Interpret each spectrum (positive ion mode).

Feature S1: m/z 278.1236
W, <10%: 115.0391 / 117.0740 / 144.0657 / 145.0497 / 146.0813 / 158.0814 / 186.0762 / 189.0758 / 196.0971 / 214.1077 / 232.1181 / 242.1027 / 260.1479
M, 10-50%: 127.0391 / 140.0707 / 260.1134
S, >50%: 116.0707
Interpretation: C11H20NO7+; most likely C11H19NO7 as [M+H]+. No structure assigned. Eluted at 38 s.
Assigned peaks: 260.1134 C11H18NO6+ loss of H2O; 242.1027 C11H16NO5+ loss of 2 H2O; 145.0497 C6H9O4+; 140.0707 C7H10NO2+; 127.0391 C6H7O3+; 116.0707 C5H10NO2+

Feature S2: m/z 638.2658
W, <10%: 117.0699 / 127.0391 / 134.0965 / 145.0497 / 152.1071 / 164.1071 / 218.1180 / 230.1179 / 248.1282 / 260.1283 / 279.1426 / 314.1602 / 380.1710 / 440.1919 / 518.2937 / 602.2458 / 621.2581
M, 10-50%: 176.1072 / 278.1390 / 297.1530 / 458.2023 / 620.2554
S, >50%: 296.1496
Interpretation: C27H44NO16+; most likely C27H43NO16 as [M+H]+. No structure assigned. Eluted at 42 s.
Assigned peaks: 620.2554 C27H42NO15+ loss of H2O; 458.2023 C21H32NO10+; 380.1710 C19H26NO7+; 296.1496 C15H22NO5+; 278.1390 C15H20NO4+; 260.1283 C15H18NO3+; 218.1180 C13H16NO2+; 176.1072 C11H14NO+; 152.1071 C9H14NO+; 145.0497 C6H9O4+; 127.0391 C6H7O3+; 117.0699 C9H9+

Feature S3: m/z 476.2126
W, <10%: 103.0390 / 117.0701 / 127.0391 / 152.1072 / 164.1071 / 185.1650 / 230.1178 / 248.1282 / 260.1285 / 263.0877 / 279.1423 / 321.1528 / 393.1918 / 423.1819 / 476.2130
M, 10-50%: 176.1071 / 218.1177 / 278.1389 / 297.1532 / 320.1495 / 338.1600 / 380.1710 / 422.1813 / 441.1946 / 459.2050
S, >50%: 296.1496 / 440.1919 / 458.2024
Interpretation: C21H34NO11+; most likely C21H33NO11 as [M+H]+. No structure assigned. Eluted at 44 s.
Assigned peaks: 476.2130 C21H34NO11+ precursor; 458.2024 C21H32NO10+ loss of H2O; 440.1919 C21H30NO9+ loss of 2 H2O; 422.1813 C21H28NO8+ loss of 3 H2O; 380.1710 C19H26NO7+ loss of C2H8O4; 338.1600 C17H24NO6+; 296.1496 C15H22NO5+; 278.1389 C15H20NO4+; 260.1285 C15H18NO3+; 218.1177 C13H16NO2+; 176.1071 C11H14NO+; 164.1071 C10H14NO+; 152.1072 C9H14NO+; 117.0701 C9H9+

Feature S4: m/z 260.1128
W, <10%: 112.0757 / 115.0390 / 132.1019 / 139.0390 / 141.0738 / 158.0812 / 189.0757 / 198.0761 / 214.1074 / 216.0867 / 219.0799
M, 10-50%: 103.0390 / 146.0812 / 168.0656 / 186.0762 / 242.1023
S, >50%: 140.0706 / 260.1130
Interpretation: The ion is C11H18NO6+. Eluted at 46 s.
Assigned peaks: 260.1130 C11H18NO6+ precursor; 242.1023 C11H16NO5+ loss of H2O; 198.0761 C9H12NO4+ loss of C2H6O2; 189.0757 C8H13O5+ loss of C3H5NO; 186.0762 C8H12NO4+ loss of C3H6O2; 168.0656 C8H10NO3+ loss of C3H8O3; 158.0812 C7H12NO3+; 146.0812 C6H12NO3+; 140.0706 C7H10NO2+; 115.0390 C5H7O3+; 112.0757 C6H10NO+; 103.0390 C4H7O3+

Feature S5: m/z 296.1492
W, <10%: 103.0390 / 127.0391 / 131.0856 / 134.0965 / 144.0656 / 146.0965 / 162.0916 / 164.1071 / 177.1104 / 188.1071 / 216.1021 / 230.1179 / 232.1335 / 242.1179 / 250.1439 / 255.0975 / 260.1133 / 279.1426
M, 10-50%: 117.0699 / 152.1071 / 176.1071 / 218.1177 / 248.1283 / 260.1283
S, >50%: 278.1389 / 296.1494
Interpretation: The ion is C15H22NO5+. May be an in-source fragment of S3. Eluted at 48 s.
Assigned peaks: 296.1494 C15H22NO5+ precursor; 278.1389 C15H20NO4+ loss of H2O; 260.1283 C15H18NO3+ loss of 2 H2O; 248.1283 C14H18NO3+ loss of CH4O2; 232.1335 C14H18NO2+ loss of CH2O2 + H2O; 218.1177 C13H16NO2+ loss of C2H6O3; 216.1021 C13H14NO2+ loss of C2H8O3; 188.1071 C12H14NO+; 176.1071 C11H14NO+; 164.1071 C10H14NO+; 152.1071 C9H14NO+; 134.0965 C9H12N+; 117.0699 C9H9+

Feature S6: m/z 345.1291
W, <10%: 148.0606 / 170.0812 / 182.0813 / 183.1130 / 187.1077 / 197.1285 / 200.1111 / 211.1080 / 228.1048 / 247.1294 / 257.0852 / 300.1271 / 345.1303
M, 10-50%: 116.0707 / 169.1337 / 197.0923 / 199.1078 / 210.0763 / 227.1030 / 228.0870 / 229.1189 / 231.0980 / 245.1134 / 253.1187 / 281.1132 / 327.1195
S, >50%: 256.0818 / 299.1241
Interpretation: C14H21N2O8+; most likely C14H20N2O8 as [M+H]+. No structure assigned. Eluted at 50 s.
Assigned peaks: 345.1303 C14H21N2O8+ precursor; 327.1195 C14H19N2O7+ loss of H2O; 299.1241 C13H19N2O6+ loss of CH2O2; 281.1132 C13H17N2O5+ loss of CH2O2 + H2O; 256.0818 C11H14NO6+ loss of C3H7NO2; 253.1187 C12H17N2O4+ loss of C2H4O4; 247.1294 C10H19N2O5+ loss of C4H2O3; 245.1134 C10H17N2O5+; 231.0980 C9H15N2O5+; 229.1189 C10H17N2O4+; 228.0870 C10H14NO5+; 227.1030 C10H15N2O4+; 211.1080 C10H15N2O3+; 210.0763 C10H12NO4+; 199.1078 C9H15N2O3+; 197.1285 C10H17N2O2+; 197.0923 C9H13N2O3+; 187.1077 C8H15N2O3+; 183.1130 C9H15N2O2+; 182.0813 C9H12NO3+; 170.0812 C8H12NO3+; 169.1337 C9H17N2O+; 148.0606 C5H10NO4+; 116.0707 C5H10NO2+

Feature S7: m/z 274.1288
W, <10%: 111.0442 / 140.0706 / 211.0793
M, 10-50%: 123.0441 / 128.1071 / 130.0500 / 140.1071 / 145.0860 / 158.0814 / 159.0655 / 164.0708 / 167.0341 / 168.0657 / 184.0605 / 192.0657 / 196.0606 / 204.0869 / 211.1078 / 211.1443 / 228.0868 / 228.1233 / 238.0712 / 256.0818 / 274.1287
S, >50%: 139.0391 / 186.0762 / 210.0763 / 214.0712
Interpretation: C12H20NO6+; most likely C12H19NO6 as [M+H]+. No structure assigned. Eluted at 54 s.
Assigned peaks: 274.1287 C12H20NO6+ precursor; 228.1233 C11H18NO4+ loss of CH2O2; 228.0868 C10H14NO5+ loss of C2H6O; 214.0712 C9H12NO5+ loss of C3H8O; 210.0763 C10H12NO4+ loss of C2H8O2; 204.0869 C8H14NO5+ loss of C4H6O; 196.0606 C9H10NO4+ loss of C3H10O2; 192.0657 C10H10NO3+ loss of C2H10O3; 186.0762 C8H12NO4+ loss of C4H8O2; 184.0605 C8H10NO4+ loss of C4H10O2; 168.0657 C8H10NO3+; 164.0708 C9H10NO2+; 159.0655 C7H11O4+; 158.0814 C7H12NO3+; 145.0860 C7H13O3+; 140.1071 C8H14NO+; 140.0706 C7H10NO2+; 139.0391 C7H7O3+; 130.0500 C5H8NO3+; 128.1071 C7H14NO+; 123.0441 C7H7O2+; 111.0442 C6H7O2+

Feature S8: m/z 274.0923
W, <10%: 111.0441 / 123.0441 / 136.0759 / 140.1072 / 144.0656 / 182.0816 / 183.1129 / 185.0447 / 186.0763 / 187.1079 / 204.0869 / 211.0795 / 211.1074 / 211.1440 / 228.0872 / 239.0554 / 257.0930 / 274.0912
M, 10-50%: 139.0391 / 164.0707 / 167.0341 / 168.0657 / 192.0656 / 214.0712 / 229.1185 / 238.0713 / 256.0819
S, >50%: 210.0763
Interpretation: C11H16NO7+; most likely C11H15NO7 as [M+H]+. No structure assigned. Eluted at 60 s.
Assigned peaks: 274.0912 C11H16NO7+ precursor; 256.0819 C11H14NO6+ loss of H2O; 238.0713 C11H12NO5+ loss of 2 H2O; 228.0872 C10H14NO5+ loss of CH2O2; 214.0712 C9H12NO5+ loss of C2H4O2; 210.0763 C10H12NO4+ loss of CH2O2 + H2O; 192.0656 C10H10NO3+ loss of CH6O4; 186.0763 C8H12NO4+ loss of C3H4O3; 185.0447 C8H9O5+ loss of C3H7NO2; 168.0657 C8H10NO3+; 167.0341 C8H7O4+; 164.0707 C9H10NO2+; 144.0656 C6H10NO3+; 139.0391 C7H7O3+; 123.0441 C7H7O2+

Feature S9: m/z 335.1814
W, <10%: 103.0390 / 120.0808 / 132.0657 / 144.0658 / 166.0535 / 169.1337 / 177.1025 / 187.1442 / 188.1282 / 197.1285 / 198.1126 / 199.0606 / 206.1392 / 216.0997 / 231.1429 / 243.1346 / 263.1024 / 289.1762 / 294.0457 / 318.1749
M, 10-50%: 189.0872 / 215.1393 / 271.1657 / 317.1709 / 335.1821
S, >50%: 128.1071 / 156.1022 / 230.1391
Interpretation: C14H27N2O7+; most likely C14H26N2O7 as [M+H]+. No structure assigned. Eluted at 61 s.
Assigned peaks: 335.1821 C14H27N2O7+ precursor; 317.1709 C14H25N2O6+ loss of H2O; 289.1762 C13H25N2O5+ loss of CH2O2; 271.1657 C13H23N2O4+ loss of CH2O2 + H2O; 243.1346 C11H19N2O4+ loss of C3H8O3; 230.1391 C11H20NO4+; 215.1393 C10H19N2O3+; 206.1392 C9H20NO4+; 198.1126 C10H16NO3+; 189.0872 C7H13N2O4+; 188.1282 C9H18NO3+; 187.1442 C9H19N2O2+; 177.1025 C10H13N2O+; 169.1337 C9H17N2O+; 156.1022 C8H14NO2+; 132.0657 C5H10NO3+; 128.1071 C7H14NO+; 120.0808 C8H10N+; 103.0390 C4H7O3+

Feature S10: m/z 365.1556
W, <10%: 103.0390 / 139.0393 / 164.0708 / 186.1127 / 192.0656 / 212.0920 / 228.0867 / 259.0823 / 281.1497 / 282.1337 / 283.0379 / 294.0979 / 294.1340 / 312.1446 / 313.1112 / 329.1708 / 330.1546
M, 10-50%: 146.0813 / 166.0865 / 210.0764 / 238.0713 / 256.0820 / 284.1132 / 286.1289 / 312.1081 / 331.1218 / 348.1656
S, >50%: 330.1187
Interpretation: C14H25N2O9+; most likely C14H21NO9 as [M+NH4]+. No structure assigned. Eluted at 63 s.
Assigned peaks: 330.1187 C14H20NO8+ loss of H2O + NH3; 312.1081 C14H18NO7+ loss of 2 H2O + NH3; 286.1289 C13H20NO6+ loss of CH5NO3; 284.1132 C13H18NO6+ loss of CH7NO3; 256.0820 C11H14NO6+; 238.0713 C11H12NO5+; 228.0867 C10H14NO5+; 212.0920 C10H14NO4+; 192.0656 C10H10NO3+; 186.1127 C9H16NO3+; 166.0865 C9H12NO2+; 146.0813 C6H12NO3+

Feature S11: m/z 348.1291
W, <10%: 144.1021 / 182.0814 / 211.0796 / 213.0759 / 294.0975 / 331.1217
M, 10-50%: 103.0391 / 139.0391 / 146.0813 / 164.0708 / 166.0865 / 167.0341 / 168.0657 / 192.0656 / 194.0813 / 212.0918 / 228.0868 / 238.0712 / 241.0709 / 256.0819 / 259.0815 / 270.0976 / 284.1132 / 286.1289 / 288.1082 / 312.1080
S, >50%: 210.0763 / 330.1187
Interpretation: The ion is C14H22NO9+. Eluted at 66 s.
Assigned peaks: 330.1187 C14H20NO8+ loss of H2O; 312.1080 C14H18NO7+ loss of 2 H2O; 294.0975 C14H16NO6+ loss of 3 H2O; 288.1082 C12H18NO7+ loss of C2H4O2; 286.1289 C13H20NO6+ loss of CH2O3; 284.1132 C13H18NO6+ loss of CH2O2 + H2O; 270.0976 C12H16NO6+ loss of C2H6O3; 259.0815 C11H15O7+ loss of C3H7NO2; 256.0819 C11H14NO6+ loss of C3H8O3; 241.0709 C11H13O6+; 238.0712 C11H12NO5+; 228.0868 C10H14NO5+; 213.0759 C10H13O5+; 212.0918 C10H14NO4+; 210.0763 C10H12NO4+; 194.0813 C10H12NO3+; 182.0814 C9H12NO3+; 168.0657 C8H10NO3+; 167.0341 C8H7O4+; 166.0865 C9H12NO2+; 164.0708 C9H10NO2+; 146.0813 C6H12NO3+; 144.1021 C7H14NO2+; 139.0391 C7H7O3+; 103.0391 C4H7O3+

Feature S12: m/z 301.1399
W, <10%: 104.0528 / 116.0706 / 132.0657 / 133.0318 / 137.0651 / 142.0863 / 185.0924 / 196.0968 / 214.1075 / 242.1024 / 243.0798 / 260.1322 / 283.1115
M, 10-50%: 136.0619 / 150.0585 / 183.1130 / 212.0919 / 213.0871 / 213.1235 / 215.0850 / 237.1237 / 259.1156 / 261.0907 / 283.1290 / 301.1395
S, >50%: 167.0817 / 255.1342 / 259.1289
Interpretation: The ion is C13H21N2O6+. Class: Carboxylic acids and derivatives. Eluted at 68 s.
Assigned peaks: 301.1395 C13H21N2O6+ precursor; 283.1290 C13H19N2O5+ loss of H2O; 259.1289 C11H19N2O5+ loss of C2H2O; 255.1342 C12H19N2O4+ loss of CH2O2; 242.1024 C11H16NO5+ loss of C2H5NO; 237.1237 C12H17N2O3+ loss of CH2O2 + H2O; 214.1075 C10H16NO4+ loss of C3H5NO2; 213.1235 C10H17N2O3+ loss of C3H4O3; 213.0871 C9H13N2O4+ loss of C4H8O2; 212.0919 C10H14NO4+ loss of C3H7NO2; 196.0968 C10H14NO3+; 185.0924 C8H13N2O3+; 183.1130 C9H15N2O2+; 167.0817 C8H11N2O2+; 142.0863 C7H12NO2+; 132.0657 C5H10NO3+; 116.0706 C5H10NO2+

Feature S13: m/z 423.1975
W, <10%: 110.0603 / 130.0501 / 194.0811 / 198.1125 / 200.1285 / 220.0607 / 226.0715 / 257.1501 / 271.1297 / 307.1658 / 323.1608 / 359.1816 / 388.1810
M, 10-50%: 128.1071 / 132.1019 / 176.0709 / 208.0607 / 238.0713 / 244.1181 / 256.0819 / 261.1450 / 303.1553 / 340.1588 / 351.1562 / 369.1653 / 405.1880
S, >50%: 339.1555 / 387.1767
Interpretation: C17H31N2O10+; most likely C17H30N2O10 as [M+H]+. No structure assigned. Eluted at 69 s.
Assigned peaks: 405.1880 C17H29N2O9+ loss of H2O; 387.1767 C17H27N2O8+ loss of 2 H2O; 369.1653 C17H25N2O7+ loss of 3 H2O; 359.1816 C16H27N2O7+ loss of CH2O2 + H2O; 351.1562 C17H23N2O6+ loss of H8O4; 339.1555 C16H23N2O6+ loss of CH8O4; 323.1608 C16H23N2O5+; 307.1658 C16H23N2O4+; 303.1553 C13H23N2O6+; 271.1297 C12H19N2O5+; 261.1450 C11H21N2O5+; 257.1501 C12H21N2O4+; 244.1181 C11H18NO5+; 226.0715 C10H12NO5+; 220.0607 C11H10NO4+; 208.0607 C10H10NO4+; 200.1285 C10H18NO3+; 198.1125 C10H16NO3+; 194.0811 C10H12NO3+; 176.0709 C10H10NO2+; 132.1019 C6H14NO2+; 130.0501 C5H8NO3+; 128.1071 C7H14NO+; 110.0603 C6H8NO+

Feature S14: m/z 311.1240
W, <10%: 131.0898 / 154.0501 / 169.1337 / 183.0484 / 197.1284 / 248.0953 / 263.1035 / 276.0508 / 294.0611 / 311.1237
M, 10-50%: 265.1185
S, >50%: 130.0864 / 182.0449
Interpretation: C14H19N2O6+; most likely C14H18N2O6 as [M+H]+. No structure assigned. Eluted at 69 s.
Assigned peaks: 311.1237 C14H19N2O6+ precursor; 265.1185 C13H17N2O4+ loss of CH2O2; 182.0449 C8H8NO4+; 154.0501 C7H8NO3+; 130.0864 C6H12NO2+

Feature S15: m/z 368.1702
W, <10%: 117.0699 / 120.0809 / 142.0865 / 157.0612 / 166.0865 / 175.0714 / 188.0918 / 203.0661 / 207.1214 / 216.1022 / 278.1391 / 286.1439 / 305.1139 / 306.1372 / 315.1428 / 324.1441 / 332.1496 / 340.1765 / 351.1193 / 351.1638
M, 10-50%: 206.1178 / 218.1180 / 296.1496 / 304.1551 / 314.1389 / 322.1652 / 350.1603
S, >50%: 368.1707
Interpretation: The ion is C18H26NO7+. Eluted at 78 s.
Assigned peaks: 368.1707 C18H26NO7+ precursor; 350.1603 C18H24NO6+ loss of H2O; 340.1765 C17H26NO6+ loss of CO; 332.1496 C18H22NO5+ loss of 2 H2O; 324.1441 C16H22NO6+ loss of C2H4O; 322.1652 C17H24NO5+ loss of CH2O2; 314.1389 C18H20NO4+ loss of 3 H2O; 304.1551 C17H22NO4+ loss of CH2O2 + H2O; 296.1496 C15H22NO5+ loss of C3H4O2; 286.1439 C17H20NO3+ loss of CH6O4; 278.1391 C15H20NO4+ loss of C3H6O3; 218.1180 C13H16NO2+; 216.1022 C13H14NO2+; 206.1178 C12H16NO2+; 188.0918 C8H14NO4+; 166.0865 C9H12NO2+; 142.0865 C7H12NO2+; 120.0809 C8H10N+; 117.0699 C9H9+

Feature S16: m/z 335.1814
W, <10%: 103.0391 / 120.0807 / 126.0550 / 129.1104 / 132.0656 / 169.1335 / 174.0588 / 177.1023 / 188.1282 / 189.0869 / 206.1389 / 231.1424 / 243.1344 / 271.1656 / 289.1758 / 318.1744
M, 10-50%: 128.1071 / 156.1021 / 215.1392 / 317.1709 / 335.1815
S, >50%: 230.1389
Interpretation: C14H27N2O7+; most likely C14H26N2O7 as [M+H]+. No structure assigned. Eluted at 84 s.
Assigned peaks: 335.1815 C14H27N2O7+ precursor; 317.1709 C14H25N2O6+ loss of H2O; 289.1758 C13H25N2O5+ loss of CH2O2; 271.1656 C13H23N2O4+ loss of CH2O2 + H2O; 230.1389 C11H20NO4+; 215.1392 C10H19N2O3+; 206.1389 C9H20NO4+; 189.0869 C7H13N2O4+; 188.1282 C9H18NO3+; 156.1021 C8H14NO2+; 132.0656 C5H10NO3+; 128.1071 C7H14NO+

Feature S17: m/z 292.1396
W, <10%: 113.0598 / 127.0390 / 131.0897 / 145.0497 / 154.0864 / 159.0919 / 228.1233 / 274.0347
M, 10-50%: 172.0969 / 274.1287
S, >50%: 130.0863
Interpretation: C12H22NO7+; most likely C12H21NO7 as [M+H]+. No structure assigned. Eluted at 88 s.
Assigned peaks: 274.1287 C12H20NO6+ loss of H2O; 228.1233 C11H18NO4+ loss of CH2O2 + H2O; 172.0969 C8H14NO3+; 154.0864 C8H12NO2+; 130.0863 C6H12NO2+; 127.0390 C6H7O3+; 113.0598 C6H9O2+

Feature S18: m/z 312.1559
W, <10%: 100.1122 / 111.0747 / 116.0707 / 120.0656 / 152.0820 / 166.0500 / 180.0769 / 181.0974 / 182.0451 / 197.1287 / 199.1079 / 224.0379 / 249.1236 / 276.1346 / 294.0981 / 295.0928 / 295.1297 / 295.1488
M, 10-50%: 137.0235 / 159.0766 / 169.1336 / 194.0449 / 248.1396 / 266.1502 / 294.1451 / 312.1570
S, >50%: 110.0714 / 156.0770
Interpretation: C14H22N3O5+; most likely C14H21N3O5 as [M+H]+. No structure assigned. Class: Carboxylic acids and derivatives. Eluted at 92 s.
Assigned peaks: 312.1570 C14H22N3O5+ precursor; 295.1297 C14H19N2O5+ loss of NH3; 294.1451 C14H20N3O4+ loss of H2O; 276.1346 C14H18N3O3+ loss of 2 H2O; 266.1502 C13H20N3O3+ loss of CH2O2; 248.1396 C13H18N3O2+ loss of CH2O2 + H2O; 197.1287 C10H17N2O2+; 194.0449 C9H8NO4+; 169.1336 C9H17N2O+; 166.0500 C8H8NO3+; 159.0766 C6H11N2O3+; 156.0770 C6H10N3O2+; 137.0235 C7H5O3+; 120.0656 C4H10NO3+; 110.0714 C5H8N3+

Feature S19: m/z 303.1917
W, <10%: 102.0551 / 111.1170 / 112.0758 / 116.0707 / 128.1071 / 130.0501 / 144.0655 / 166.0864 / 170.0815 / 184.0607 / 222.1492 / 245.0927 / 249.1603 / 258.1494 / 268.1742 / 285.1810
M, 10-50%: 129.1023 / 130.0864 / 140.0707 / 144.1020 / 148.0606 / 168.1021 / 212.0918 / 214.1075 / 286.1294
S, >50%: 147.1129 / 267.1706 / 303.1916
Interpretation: C14H27N2O5+; most likely C14H26N2O5 as [M+H]+. No structure assigned. Eluted at 108 s.
Assigned peaks: 303.1916 C14H27N2O5+ precursor; 285.1810 C14H25N2O4+ loss of H2O; 267.1706 C14H23N2O3+ loss of 2 H2O; 249.1603 C14H21N2O2+ loss of 3 H2O; 214.1075 C10H16NO4+ loss of C4H11NO; 168.1021 C9H14NO2+; 166.0864 C9H12NO2+; 148.0606 C5H10NO4+; 147.1129 C6H15N2O2+; 144.1020 C7H14NO2+; 144.0655 C6H10NO3+; 140.0707 C7H10NO2+; 130.0864 C6H12NO2+; 129.1023 C6H13N2O+; 128.1071 C7H14NO+; 116.0707 C5H10NO2+; 112.0758 C6H10NO+; 111.1170 C8H15+; 102.0551 C4H8NO2+

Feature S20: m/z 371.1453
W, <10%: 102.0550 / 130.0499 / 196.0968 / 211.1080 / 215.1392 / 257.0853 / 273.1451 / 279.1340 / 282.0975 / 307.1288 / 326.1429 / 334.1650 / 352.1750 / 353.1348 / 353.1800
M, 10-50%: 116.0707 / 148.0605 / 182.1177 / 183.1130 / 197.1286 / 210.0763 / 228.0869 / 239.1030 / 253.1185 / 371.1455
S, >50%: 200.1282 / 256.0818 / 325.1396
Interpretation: C16H23N2O8+; most likely C16H22N2O8 as [M+H]+. No structure assigned. Eluted at 108 s.
Assigned peaks: 371.1455 C16H23N2O8+ precursor; 353.1348 C16H21N2O7+ loss of H2O; 325.1396 C15H21N2O6+ loss of CH2O2; 307.1288 C15H19N2O5+ loss of CH2O2 + H2O; 282.0975 C13H16NO6+ loss of C3H7NO2; 279.1340 C14H19N2O4+ loss of C2H4O4; 273.1451 C12H21N2O5+ loss of C4H2O3; 256.0818 C11H14NO6+; 253.1185 C12H17N2O4+; 239.1030 C11H15N2O4+; 228.0869 C10H14NO5+; 215.1392 C10H19N2O3+; 211.1080 C10H15N2O3+; 210.0763 C10H12NO4+; 200.1282 C10H18NO3+; 197.1286 C10H17N2O2+; 196.0968 C10H14NO3+; 183.1130 C9H15N2O2+; 182.1177 C10H16NO2+; 148.0605 C5H10NO4+; 130.0499 C5H8NO3+; 116.0707 C5H10NO2+; 102.0550 C4H8NO2+

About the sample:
Species: Actinobacteria bacterium OK006
Mass spectrometer: Q Exactive
Extract: methanol-water (1:1)
Strain: Actinobacteria bacterium OK006
Method: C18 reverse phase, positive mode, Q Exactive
Material: culture supernatant
Medium: R2A
Project: Populus trees 153 microbial isolates
Accession: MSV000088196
